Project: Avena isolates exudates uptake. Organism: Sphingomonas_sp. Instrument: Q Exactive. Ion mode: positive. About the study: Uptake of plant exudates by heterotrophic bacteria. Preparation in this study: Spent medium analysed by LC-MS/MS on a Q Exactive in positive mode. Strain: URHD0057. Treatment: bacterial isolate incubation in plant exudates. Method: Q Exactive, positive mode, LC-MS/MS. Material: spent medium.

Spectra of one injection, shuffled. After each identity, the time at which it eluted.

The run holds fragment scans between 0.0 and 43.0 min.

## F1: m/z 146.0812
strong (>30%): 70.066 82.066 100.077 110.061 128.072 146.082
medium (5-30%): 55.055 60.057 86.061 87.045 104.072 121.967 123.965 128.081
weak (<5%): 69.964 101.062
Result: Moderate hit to 1-hydroxypiperidine-2-carboxylic acid, O=C(O)C1CCCCN1O; C6H11NO3 as [M+H]+. The formula is firmer than the structure. Retention 10.1 min.

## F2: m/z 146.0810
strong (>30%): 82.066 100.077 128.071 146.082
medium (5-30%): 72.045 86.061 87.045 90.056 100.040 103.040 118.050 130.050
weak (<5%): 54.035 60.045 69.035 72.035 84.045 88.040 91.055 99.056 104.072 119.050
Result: Fragment formulas: 128.071 C6H10NO2+, 100.077 C5H10NO+, 87.045 C4H7O2+, 82.066 C5H8N+. C6H11NO3, [M+H]+: N-butyrylglycine or an isomer (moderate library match). CCCC(=O)NCC(=O)O. Retention 10.5 min.

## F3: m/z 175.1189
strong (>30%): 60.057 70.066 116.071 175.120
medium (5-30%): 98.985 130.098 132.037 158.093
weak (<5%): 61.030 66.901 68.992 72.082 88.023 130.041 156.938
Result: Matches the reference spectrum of Arginine. Formula C6H14N4O2, ion [M+H]+, structure N=C(N)NCCCC(N)C(=O)O. Retention 17.5 min.

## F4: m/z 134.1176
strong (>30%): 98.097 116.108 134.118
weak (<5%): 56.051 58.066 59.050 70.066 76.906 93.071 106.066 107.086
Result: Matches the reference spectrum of Diisopropanolamine. Formula C6H15NO2, ion [M+H]+, structure CC(O)CNCC(C)O. Retention 7.4 min.

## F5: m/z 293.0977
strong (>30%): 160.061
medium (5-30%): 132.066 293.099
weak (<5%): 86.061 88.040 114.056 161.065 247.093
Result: The precursor loses CH2O2 (formic acid (or H2O + CO)) to 247.093. [M+H]+, C10H16N2O8, O=C(O)CN(CCN(CC(=O)O)CC(=O)O)CC(=O)O, EDTA [level 2]. (Organic acids and derivatives > Carboxylic acids and derivatives). Retention 15.0 min.

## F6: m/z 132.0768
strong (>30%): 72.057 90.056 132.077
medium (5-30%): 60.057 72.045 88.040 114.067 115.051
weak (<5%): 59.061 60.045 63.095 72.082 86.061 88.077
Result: Losses: H3N (ammonia) to 115.051, H2O (water) to 114.067. Level 2: 3-Guanidinopropionic acid | C4H9N3O2 | [M+H]+ | N=C(N)NCCC(=O)O. Retention 11.8 min.

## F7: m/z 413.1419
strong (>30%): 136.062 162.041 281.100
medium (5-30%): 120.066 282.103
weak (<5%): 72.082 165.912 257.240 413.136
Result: Peaks explained: 136.062 C5H6N5+, 120.066 C4H10NO3+. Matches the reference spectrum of N6-Threonylcarbamoyladenosine. Formula C15H20N6O8, ion [M+H]+, structure CC(O)C(NC(=O)Nc1ncnc2c1ncn2C1OC(CO)C(O)C1O)C(=O)O. Retention 10.3 min.

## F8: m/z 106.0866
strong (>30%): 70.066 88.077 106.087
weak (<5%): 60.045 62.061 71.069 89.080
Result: Peaks explained: 88.077 C4H10NO+, 70.066 C4H8N+, 62.061 C2H8NO+, 60.045 C2H6NO+. Neutral formula C4H11NO2 ([M+H]+); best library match Diethanolamine, SMILES OCCNCCO. Belongs to Organic nitrogen compounds > Organonitrogen compounds. Retention 9.7 min.

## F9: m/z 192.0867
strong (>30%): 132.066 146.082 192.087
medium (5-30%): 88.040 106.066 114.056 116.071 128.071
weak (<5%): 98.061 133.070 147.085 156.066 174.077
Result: Peaks explained: 146.082 C6H12NO3+, 132.066 C5H10NO3+. C7H13NO5, [M+H]+: CC(CO)NC(CC(=O)O)C(=O)O or an isomer (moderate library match). Retention 12.6 min.
